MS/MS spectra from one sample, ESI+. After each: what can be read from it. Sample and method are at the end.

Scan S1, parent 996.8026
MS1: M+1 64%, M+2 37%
strong (>30%): 81.0708 [C6H9+] 91.0549 [C7H7+] 95.0860 [C7H11+] 93.0705 [C7H9+] 651.5381 [C43H71O4+] 105.0705 [C8H9+] 131.0858 [C10H11+] 119.0861 [C9H11+] 79.0549 [C6H7+] 117.0705 [C9H9+] 109.1018 [C8H13+] 121.1016 [C9H13+] 107.0861 [C8H11+] 83.0862 [C6H11+] 145.1013 [C11H13+] 133.1016 [C10H13+] 135.1168 [C10H15+] 159.1176 [C12H15+]
Best ion formula, uncertain: C65H106NO6+. RT = 14.2 min

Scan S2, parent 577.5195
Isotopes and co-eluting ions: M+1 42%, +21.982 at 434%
strong (>30%): 577.5189 [C37H69O4+ precursor] 95.0861 [C7H11+] 57.0706 [C4H9+] 81.0705 [C6H9+] 83.0861 [C6H11+] 71.0862 [C5H11+] 109.1016 [C8H13+] 69.0706 [C5H9+] 97.1017 [C7H13+] 85.1019 [C6H13+] 67.0550 [C5H7+]
medium (5-30%): 123.1171 [C9H15+] 121.1015 [C9H13+] 55.0550 [C4H7+] 135.1170 [C10H15+] 239.2379 [C16H31O+] 111.1173 [C8H15+] 93.0703 [C7H9+]
Composition C37H69O4+; not identified further. RT = 14.3 min

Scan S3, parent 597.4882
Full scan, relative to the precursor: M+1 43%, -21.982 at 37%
strong (>30%): 95.0861 [C7H11+] 81.0706 [C6H9+] 597.4887 [C39H65O4+ precursor] 67.0550 [C5H7+] 93.0705 [C7H9+] 121.1016 [C9H13+] 69.0706 [C5H9+] 91.0549 [C7H7+] 79.0549 [C6H7+] 109.1018 [C8H13+] 107.0860 [C8H11+] 119.0860 [C9H11+] 135.1169 [C10H15+] 83.0862 [C6H11+] 105.0704 [C8H9+] 215.0864 [C17H11+] 55.0550 [C4H7+]
medium (5-30%): 133.1014 [C10H13+]
Composition C39H65O4+; not identified further. Likely class: Glycerolipids. RT = 14.4 min

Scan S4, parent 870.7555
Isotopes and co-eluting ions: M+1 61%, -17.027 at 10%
strong (>30%): 577.5198 [C37H69O4+] 81.0704 [C6H9+] 95.0860 [C7H11+] 215.1375 597.4874 215.1177 571.4700 109.1019 [C8H13+] 121.1018 [C9H13+] 215.1578 67.0550 [C5H7+] 91.0550 [C7H7+] 119.0862 [C9H11+] 83.0863 [C6H11+] 313.2736 161.1333 [C12H17+] 575.5012 71.0863 [C5H11+]
Ion C55H100NO6+, likely [M+NH4]+ of C55H96O6; structure open. RT = 14.4 min

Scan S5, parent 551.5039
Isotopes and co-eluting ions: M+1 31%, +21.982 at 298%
strong (>30%): 57.0706 [C4H9+] 551.5031 [C35H67O4+ precursor] 71.0862 [C5H11+] 95.0860 [C7H11+] 85.1018 [C6H13+] 81.0705 [C6H9+] 83.0862 [C6H11+] 109.1016 [C8H13+]
medium (5-30%): 97.1017 [C7H13+] 69.0706 [C5H9+] 239.2370 [C16H31O+] 67.0549 [C5H7+] 215.2514 123.1173 [C9H15+] 495.2661 137.1324 [C10H17+] 55.0550 [C4H7+] 439.2049
Composition C35H67O4+; not identified further. RT = 14.4 min

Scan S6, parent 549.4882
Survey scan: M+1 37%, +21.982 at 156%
strong (>30%): 549.4882 [C35H65O4+ precursor] 95.0861 [C7H11+] 81.0706 [C6H9+] 57.0706 [C4H9+] 71.0862 [C5H11+] 83.0861 [C6H11+] 69.0706 [C5H9+] 109.1017 [C8H13+] 97.1018 [C7H13+] 67.0549 [C5H7+]
medium (5-30%): 85.1018 [C6H13+] 215.2533 121.1016 [C9H13+] 123.1171 [C9H15+] 135.1172 [C10H15+] 55.0550 [C4H7+] 111.1172 [C8H15+] 137.1327 [C10H17+]
Composition C35H65O4+; not identified further. RT = 14.4 min

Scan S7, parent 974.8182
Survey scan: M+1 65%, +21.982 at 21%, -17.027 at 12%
strong (>30%): 95.0861 [C7H11+] 81.0706 [C6H9+] 599.5052 [C39H67O4+] 93.0707 [C7H9+] 109.1019 [C8H13+] 135.1175 [C10H15+] 121.1013 [C9H13+] 675.5328 91.0547 [C7H7+] 79.0548 [C6H7+] 333.2783 107.0860 [C8H11+] 83.0861 [C6H11+] 131.0858 [C10H11+] 97.1017 [C7H13+] 679.5598 119.0859 [C9H11+] 69.0706 [C5H9+]
Best ion formula, uncertain: C63H108NO6+. RT = 14.4 min

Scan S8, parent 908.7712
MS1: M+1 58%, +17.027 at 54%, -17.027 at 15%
strong (>30%): 563.5049 [C36H67O4+] 81.0704 [C6H9+] 95.0862 [C7H11+] 109.1016 [C8H13+] 83.0861 [C6H11+] 67.0550 [C5H7+] 69.0706 [C5H9+] 135.1169 [C10H15+] 97.1018 [C7H13+]
medium (5-30%): 93.0704 [C7H9+] 121.1016 [C9H13+] 71.0862 [C5H11+] 85.1018 [C6H13+] 79.0550 [C6H7+] 107.0861 [C8H11+] 91.0547 [C7H7+] 313.2734 119.0860 [C9H11+]
Level 3: TG 55:7 | C58H98O6 | [M+NH4]+. RT = 14.5 min

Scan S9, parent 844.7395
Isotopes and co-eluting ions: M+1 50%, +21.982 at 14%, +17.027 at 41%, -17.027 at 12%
strong (>30%): 95.0860 [C7H11+] 81.0705 [C6H9+] 571.4739 [C37H63O4+] 83.0861 [C6H11+] 67.0550 [C5H7+] 549.4950 71.0863 [C5H11+] 573.4881 121.1017 [C9H13+] 93.0705 [C7H9+] 551.5050 [C35H67O4+] 69.0707 [C5H9+] 85.1018 [C6H13+] 545.4602 [C35H61O4+] 135.1172 [C10H15+] 97.1018 [C7H13+] 109.1017 [C8H13+]
medium (5-30%): 60.9365
triacylglycerol; TG 50:4; C53H94O6; [M+NH4]+. Only the total of carbons and double bonds is known. RT = 14.5 min

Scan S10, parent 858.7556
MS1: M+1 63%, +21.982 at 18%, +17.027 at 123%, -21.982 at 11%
strong (>30%): 81.0706 [C6H9+] 95.0861 [C7H11+] 215.1090 215.0885 563.5074 [C36H67O4+] 121.1015 [C9H13+] 71.0862 [C5H11+] 109.1016 [C8H13+] 69.0704 [C5H9+] 83.0859 [C6H11+] 67.0548 [C5H7+] 85.1017 [C6H13+] 565.5163 161.1326 [C12H17+] 585.4874 91.0547 [C7H7+] 215.1332 135.1169 [C10H15+]
Lipid: TG 51:4 (C54H96O6, [M+NH4]+). RT = 14.6 min

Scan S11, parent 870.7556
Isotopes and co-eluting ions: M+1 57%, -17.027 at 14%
strong (>30%): 95.0862 [C7H11+] 81.0706 [C6H9+] 71.0863 [C5H11+] 109.1018 [C8H13+] 597.4924 67.0550 [C5H7+] 551.5018 83.0859 [C6H11+] 313.2735 69.0705 [C5H9+] 575.5020 85.1017 [C6H13+] 93.0702 [C7H9+] 573.4853 121.1013 [C9H13+] 571.4685
medium (5-30%): 119.0860 [C9H11+] 123.1170 [C9H15+]
Ion C55H100NO6+, likely [M+NH4]+ of C55H96O6; structure open. RT = 14.6 min

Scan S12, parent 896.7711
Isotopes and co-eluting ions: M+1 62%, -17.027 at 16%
strong (>30%): 551.5030 95.0861 [C7H11+] 81.0706 [C6H9+] 71.0863 [C5H11+] 623.5074 [C41H67O4+] 109.1015 [C8H13+] 67.0548 [C5H7+] 83.0863 [C6H11+] 85.1021 [C6H13+] 69.0705 [C5H9+] 93.0704 [C7H9+]
medium (5-30%): 119.0859 [C9H11+] 601.5183 107.0860 [C8H11+] 121.1017 [C9H13+] 123.1174 [C9H15+] 97.1015 [C7H13+] 131.0861 [C10H11+]
Level 3: TG 54:6 | C57H98O6 | [M+NH4]+. RT = 14.6 min

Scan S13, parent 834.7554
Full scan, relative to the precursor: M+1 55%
strong (>30%): 575.5034 535.4729 [C34H63O4+] 563.5040 [C36H67O4+] 95.0861 [C7H11+] 81.0704 [C6H9+] 537.4888 [C34H65O4+] 109.1017 [C8H13+] 561.4894 [C36H65O4+] 215.1831 83.0861 [C6H11+] 69.0707 [C5H9+] 71.0861 [C5H11+] 97.1014 [C7H13+]
medium (5-30%): 67.0548 [C5H7+] 215.1617 121.1017 [C9H13+] 85.1021 [C6H13+] 135.1172 [C10H15+]
Level 3: TG 49:2 | C52H96O6 | [M+NH4]+. Only the total of carbons and double bonds is known. RT = 14.6 min

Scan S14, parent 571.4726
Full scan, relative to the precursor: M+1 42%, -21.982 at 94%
strong (>30%): 81.0705 [C6H9+] 95.0861 [C7H11+] 571.4726 [C35H64NaO4+ precursor] 121.1015 [C9H13+] 67.0550 [C5H7+] 93.0704 [C7H9+] 135.1172 [C10H15+] 69.0706 [C5H9+] 79.0548 [C6H7+] 83.0862 [C6H11+] 109.1017 [C8H13+] 107.0859 [C8H11+] 97.1017 [C7H13+]
medium (5-30%): 55.0550 [C4H7+] 149.1326 [C11H17+] 133.1017 [C10H13+] 119.0859 [C9H11+] 123.1173 [C9H15+]
Composition C35H64NaO4+; not identified further. This ion alone may not settle the call. RT = 14.6 min

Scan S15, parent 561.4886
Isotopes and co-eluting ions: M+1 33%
strong (>30%): 95.0861 [C7H11+] 561.4882 [C36H65O4+ precursor] 81.0705 [C6H9+] 67.0549 [C5H7+] 109.1016 [C8H13+] 69.0706 [C5H9+] 57.0706 [C4H9+] 83.0861 [C6H11+] 123.1171 [C9H15+] 97.1016 [C7H13+] 71.0862 [C5H11+]
medium (5-30%): 85.1017 [C6H13+] 215.2066 135.1170 [C10H15+] 55.0550 [C4H7+] 121.1014 [C9H13+] 137.1328 [C10H17+] 93.0703 [C7H9+]
Composition C36H65O4+; not identified further. RT = 14.6 min

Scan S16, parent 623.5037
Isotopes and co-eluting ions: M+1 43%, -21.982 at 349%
strong (>30%): 95.0860 [C7H11+] 57.0706 [C4H9+] 623.5037 [C41H67O4+ precursor] 81.0705 [C6H9+] 71.0862 [C5H11+] 67.0550 [C5H7+] 91.0548 [C7H7+] 79.0549 [C6H7+] 93.0705 [C7H9+] 85.1018 [C6H13+] 109.1017 [C8H13+] 131.0857 [C10H11+] 83.0861 [C6H11+] 119.0860 [C9H11+] 105.0703 [C8H9+] 117.0703 [C9H9+] 69.0706 [C5H9+]
medium (5-30%): 313.2733
Composition C41H67O4+; not identified further. Co-elutes with S12, which gives this ion as a fragment: possibly formed in the source. RT = 14.6 min

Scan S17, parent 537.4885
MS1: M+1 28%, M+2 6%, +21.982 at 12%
strong (>30%): 537.4882 [C34H65O4+ precursor] 57.0706 [C4H9+] 95.0861 [C7H11+] 71.0862 [C5H11+] 81.0705 [C6H9+] 85.1018 [C6H13+] 109.1017 [C8H13+] 83.0862 [C6H11+] 69.0706 [C5H9+]
medium (5-30%): 97.1017 [C7H13+] 123.1171 [C9H15+] 67.0549 [C5H7+] 111.1172 [C8H15+] 239.2364 137.1327 [C10H17+] 55.0549 [C4H7+] 282.2802 125.1329 [C9H17+]
Composition C34H65O4+; not identified further. RT = 14.6 min

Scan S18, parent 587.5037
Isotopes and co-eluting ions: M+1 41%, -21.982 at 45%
strong (>30%): 587.5033 [C38H67O4+ precursor] 95.0861 [C7H11+] 81.0705 [C6H9+] 109.1016 [C8H13+] 67.0549 [C5H7+] 83.0861 [C6H11+] 121.1015 [C9H13+] 69.0706 [C5H9+] 57.0706 [C4H9+] 93.0704 [C7H9+]
medium (5-30%): 97.1016 [C7H13+] 71.0862 [C5H11+] 135.1170 [C10H15+] 123.1172 [C9H15+] 107.0860 [C8H11+] 79.0549 [C6H7+] 55.0549 [C4H7+] 85.1018 [C6H13+]
Composition C38H67O4+; not identified further. RT = 14.6 min

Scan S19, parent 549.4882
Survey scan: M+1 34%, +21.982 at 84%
strong (>30%): 549.4884 [C35H65O4+ precursor] 95.0861 [C7H11+] 57.0706 [C4H9+] 71.0863 [C5H11+] 81.0705 [C6H9+] 83.0862 [C6H11+] 69.0706 [C5H9+] 109.1016 [C8H13+] 97.1017 [C7H13+] 67.0550 [C5H7+] 85.1018 [C6H13+]
medium (5-30%): 121.1015 [C9H13+] 135.1173 [C10H15+] 123.1172 [C9H15+] 55.0550 [C4H7+] 111.1173 [C8H15+] 215.2424 107.0860 [C8H11+]
Composition C35H65O4+; not identified further. RT = 14.6 min

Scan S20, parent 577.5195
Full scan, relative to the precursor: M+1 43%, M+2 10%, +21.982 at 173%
strong (>30%): 577.5196 [C37H69O4+ precursor] 95.0860 [C7H11+] 57.0706 [C4H9+] 71.0862 [C5H11+] 81.0705 [C6H9+] 83.0861 [C6H11+] 109.1016 [C8H13+] 69.0706 [C5H9+] 97.1016 [C7H13+] 85.1018 [C6H13+] 67.0549 [C5H7+]
medium (5-30%): 121.1016 [C9H13+] 55.0550 [C4H7+] 215.1506 123.1172 [C9H15+] 135.1169 [C10H15+] 265.2533 [C18H33O+] 93.0706 [C7H9+]
Composition C37H69O4+; not identified further. RT = 14.7 min

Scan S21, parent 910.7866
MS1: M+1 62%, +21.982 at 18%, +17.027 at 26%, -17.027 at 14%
strong (>30%): 95.0862 [C7H11+] 591.5367 [C38H71O4+] 81.0705 [C6H9+] 109.1016 [C8H13+] 69.0706 [C5H9+] 67.0549 [C5H7+] 83.0861 [C6H11+] 121.1012 [C9H13+] 93.0704 [C7H9+] 79.0547 [C6H7+] 131.0856 [C10H11+] 327.2898 [C20H39O3+] 97.1015 [C7H13+] 117.0701 [C9H9+] 135.1169 [C10H15+] 71.0862 [C5H11+]
medium (5-30%): 119.0859 [C9H11+] 105.0702 [C8H9+]
Best ion formula, uncertain: C58H104NO6+. RT = 14.7 min

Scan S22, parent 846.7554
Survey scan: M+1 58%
strong (>30%): 573.4893 [C37H65O4+] 551.5026 95.0861 [C7H11+] 81.0706 [C6H9+] 71.0863 [C5H11+] 109.1018 [C8H13+]
medium (5-30%): 83.0863 [C6H11+] 121.1018 [C9H13+] 85.1019 [C6H13+] 67.0550 [C5H7+] 123.1173 [C9H15+] 69.0707 [C5H9+] 261.2223 [C18H29O+] 93.0705 [C7H9+] 135.1174 [C10H15+] 313.2733 107.0861 [C8H11+] 239.2373 [C16H31O+]
triacylglycerol; TG 50:3; C53H96O6; [M+NH4]+. Only the total of carbons and double bonds is known. RT = 14.7 min

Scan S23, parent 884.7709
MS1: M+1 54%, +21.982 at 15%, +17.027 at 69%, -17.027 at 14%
strong (>30%): 95.0860 [C7H11+] 81.0704 [C6H9+] 565.5186 71.0862 [C5H11+] 109.1015 [C8H13+] 83.0863 [C6H11+] 67.0549 [C5H7+] 93.0705 [C7H9+] 85.1019 [C6H13+] 97.1019 [C7H13+] 79.0549 [C6H7+] 131.0861 [C10H11+] 313.2742 [C19H37O3+] 91.0549 [C7H7+]
medium (5-30%): 119.0861 [C9H11+] 69.0706 [C5H9+] 121.1017 [C9H13+] 135.1172 [C10H15+]
Best ion formula, uncertain: C56H102NO6+. RT = 14.7 min

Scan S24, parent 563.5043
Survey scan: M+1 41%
strong (>30%): 563.5032 [C36H67O4+ precursor] 95.0861 [C7H11+] 81.0705 [C6H9+] 57.0707 [C4H9+] 69.0706 [C5H9+] 83.0862 [C6H11+] 71.0863 [C5H11+] 109.1017 [C8H13+] 85.1018 [C6H13+] 67.0550 [C5H7+] 97.1018 [C7H13+]
medium (5-30%): 135.1172 [C10H15+] 121.1017 [C9H13+] 123.1172 [C9H15+] 55.0551 [C4H7+] 215.2122 111.1175 [C8H15+] 137.1327 [C10H17+]
Composition C36H67O4+; not identified further. RT = 14.7 min

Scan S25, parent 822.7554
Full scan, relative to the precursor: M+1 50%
strong (>30%): 563.5048 [C36H67O4+] 523.4740 [C33H63O4+] 95.0862 [C7H11+] 81.0706 [C6H9+] 549.4883 [C35H65O4+] 71.0862 [C5H11+] 57.0707 [C4H9+] 109.1018 [C8H13+] 97.1016 [C7H13+] 577.5170 535.4736 [C34H63O4+] 83.0863 [C6H11+] 85.1020 [C6H13+] 551.5092
medium (5-30%): 123.1174 [C9H15+] 69.0707 [C5H9+] 67.0550 [C5H7+] 301.6793
Level 3: TG 48:1 | C51H96O6 | [M+NH4]+. RT = 14.7 min

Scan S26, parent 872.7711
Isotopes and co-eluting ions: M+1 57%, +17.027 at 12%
strong (>30%): 95.0861 [C7H11+] 599.5049 [C39H67O4+] 81.0705 [C6H9+] 215.1041 579.5348 71.0862 [C5H11+] 109.1018 [C8H13+] 573.4831 215.0837 83.0865 [C6H11+] 577.5187 313.2741 [C19H37O3+] 551.5031 69.0706 [C5H9+] 121.1016 [C9H13+] 85.1019 [C6H13+] 97.1019 [C7H13+] 67.0550 [C5H7+]
triacylglycerol; TG 52:4; C55H98O6; [M+NH4]+. RT = 14.8 min

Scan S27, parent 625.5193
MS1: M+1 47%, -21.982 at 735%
strong (>30%): 95.0861 [C7H11+] 81.0705 [C6H9+] 67.0550 [C5H7+] 625.5196 [C41H69O4+ precursor] 69.0706 [C5H9+] 93.0704 [C7H9+] 339.2900 [C21H39O3+] 109.1016 [C8H13+] 83.0863 [C6H11+] 91.0548 [C7H7+] 121.1015 [C9H13+] 79.0550 [C6H7+] 97.1018 [C7H13+] 105.0704 [C8H9+] 57.0707 [C4H9+] 119.0857 [C9H11+] 215.0215 107.0861 [C8H11+]
Ion C41H69O4+, likely [M+H-H2O]+ of C41H70O5; structure open. RT = 14.8 min

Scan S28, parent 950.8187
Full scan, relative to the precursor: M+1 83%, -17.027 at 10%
strong (>30%): 95.0862 [C7H11+] 81.0704 [C6H9+] 67.0549 [C5H7+] 603.5360 [C39H71O4+] 109.1018 [C8H13+] 215.1207 83.0861 [C6H11+] 121.1015 [C9H13+] 93.0705 [C7H9+] 119.0858 [C9H11+] 631.5744 215.1414 651.5372 [C43H71O4+] 69.0705 [C5H9+] 215.1007 79.0548 [C6H7+] 107.0861 [C8H11+] 131.0858 [C10H11+]
[M+NH4]+ of TG 58:7, C61H104O6 (rule-based lipid annotation). Only the total of carbons and double bonds is known. RT = 14.8 min

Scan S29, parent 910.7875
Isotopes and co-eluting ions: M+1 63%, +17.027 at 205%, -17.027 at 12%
strong (>30%): 565.5204 [C36H69O4+] 95.0861 [C7H11+] 81.0706 [C6H9+] 71.0863 [C5H11+] 109.1017 [C8H13+] 215.1740 67.0550 [C5H7+] 215.1941 83.0861 [C6H11+] 85.1017 [C6H13+]
medium (5-30%): 97.1015 [C7H13+] 215.1530 623.5044 [C41H67O4+] 637.5164 69.0705 [C5H9+] 123.1168 [C9H15+] 121.1014 [C9H13+] 79.0549 [C6H7+]
Composition C58H104NO6+; not identified further. RT = 14.9 min

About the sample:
Organism or sample type: Danio rerio
MS platform: Thermo Q Exactive HF-X Orbitrap
Preparation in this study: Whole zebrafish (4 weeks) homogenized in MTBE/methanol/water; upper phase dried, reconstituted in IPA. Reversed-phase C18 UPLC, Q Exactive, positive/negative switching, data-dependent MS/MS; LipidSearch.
Genotype: tango2 mutant
Material: muscle
Time: 4 weeks
Method: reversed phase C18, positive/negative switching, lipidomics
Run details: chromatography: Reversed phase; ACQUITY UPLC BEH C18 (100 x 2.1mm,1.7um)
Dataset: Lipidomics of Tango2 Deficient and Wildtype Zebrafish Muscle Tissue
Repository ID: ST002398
